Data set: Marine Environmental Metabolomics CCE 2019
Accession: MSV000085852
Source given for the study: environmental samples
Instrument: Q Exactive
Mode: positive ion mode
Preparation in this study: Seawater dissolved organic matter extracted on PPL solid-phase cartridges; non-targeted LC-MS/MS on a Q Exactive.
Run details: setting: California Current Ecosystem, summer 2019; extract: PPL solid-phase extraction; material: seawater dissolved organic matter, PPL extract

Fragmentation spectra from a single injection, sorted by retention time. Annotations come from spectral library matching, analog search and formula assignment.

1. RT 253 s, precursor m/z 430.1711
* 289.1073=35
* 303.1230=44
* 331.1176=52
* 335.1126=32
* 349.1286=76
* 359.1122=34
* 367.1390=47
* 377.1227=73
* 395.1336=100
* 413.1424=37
C19H28NO10+; most likely C19H24O10 as [M+NH4]+. No structure assigned. (p = 0.96).
Annotated peaks: 395.1336 C19H23O9+ loss of H2O + NH3; 377.1227 C19H21O8+ loss of 2 H2O + NH3; 367.1390 C18H23O8+ loss of CH5NO2; 359.1122 C19H19O7+ loss of H9NO3; 349.1286 C18H21O7+ loss of CH7NO3; 335.1126 C17H19O7+ loss of C2H9NO3; 331.1176 C18H19O6+ loss of CH9NO4; 303.1230 C17H19O5+; 289.1073 C16H17O5+

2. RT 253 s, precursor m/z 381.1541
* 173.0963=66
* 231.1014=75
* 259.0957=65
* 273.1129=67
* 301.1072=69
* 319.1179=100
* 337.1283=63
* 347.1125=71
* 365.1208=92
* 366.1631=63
C19H25O8+; most likely C19H24O8 as [M+H]+. No structure assigned. (p = 0.91).
Annotated peaks: 347.1125 C18H19O7+ loss of CH6O; 337.1283 C17H21O7+ loss of C2H4O; 319.1179 C17H19O6+ loss of C2H6O2; 301.1072 C17H17O5+ loss of C2H8O3; 273.1129 C16H17O4+; 231.1014 C14H15O3+; 173.0963 C12H13O+

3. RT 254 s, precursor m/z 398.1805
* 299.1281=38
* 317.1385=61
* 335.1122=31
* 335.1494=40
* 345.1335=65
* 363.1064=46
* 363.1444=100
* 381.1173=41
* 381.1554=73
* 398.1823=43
C19H28NO8+; most likely C19H24O8 as [M+NH4]+. No structure assigned. (p = 0.97).
Annotated peaks: 398.1823 precursor; 381.1554 C19H25O8+ loss of NH3; 363.1444 C19H23O7+ loss of H2O + NH3; 345.1335 C19H21O6+ loss of 2 H2O + NH3; 335.1494 C18H23O6+ loss of CH5NO2; 335.1122 C17H19O7+ loss of C2H9NO; 317.1385 C18H21O5+ loss of CH7NO3; 299.1281 C18H19O4+ loss of CH9NO4

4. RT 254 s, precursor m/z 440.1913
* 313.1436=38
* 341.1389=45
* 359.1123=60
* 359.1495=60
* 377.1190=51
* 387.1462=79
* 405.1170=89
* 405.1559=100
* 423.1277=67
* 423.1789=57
C21H30NO9+; most likely C21H26O9 as [M+NH4]+. No structure assigned. (p = 0.92).
Annotated peaks: 405.1559 C21H25O8+ loss of H2O + NH3; 387.1462 C21H23O7+ loss of 2 H2O + NH3; 359.1495 C20H23O6+ loss of CH7NO3; 359.1123 C19H19O7+ loss of C2H11NO2; 341.1389 C20H21O5+ loss of CH9NO4; 313.1436 C19H21O4+

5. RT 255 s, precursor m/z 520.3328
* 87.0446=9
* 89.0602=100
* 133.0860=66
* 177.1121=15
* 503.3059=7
undecaethylene glycol, C22H46O12, [M+NH4]+, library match (level 2). SMILES OCCOCCOCCOCCOCCOCCOCCOCCOCCOCCOCCO.
Annotated peaks: 503.3059 C22H47O12+ loss of NH3; 177.1121 C8H17O4+ from *CCOCCOCCOCCO; 133.0860 C6H13O3+ from *CCOCCOCCO; 89.0602 C4H9O2+ from *CCOCCO; 87.0446 C4H7O2+
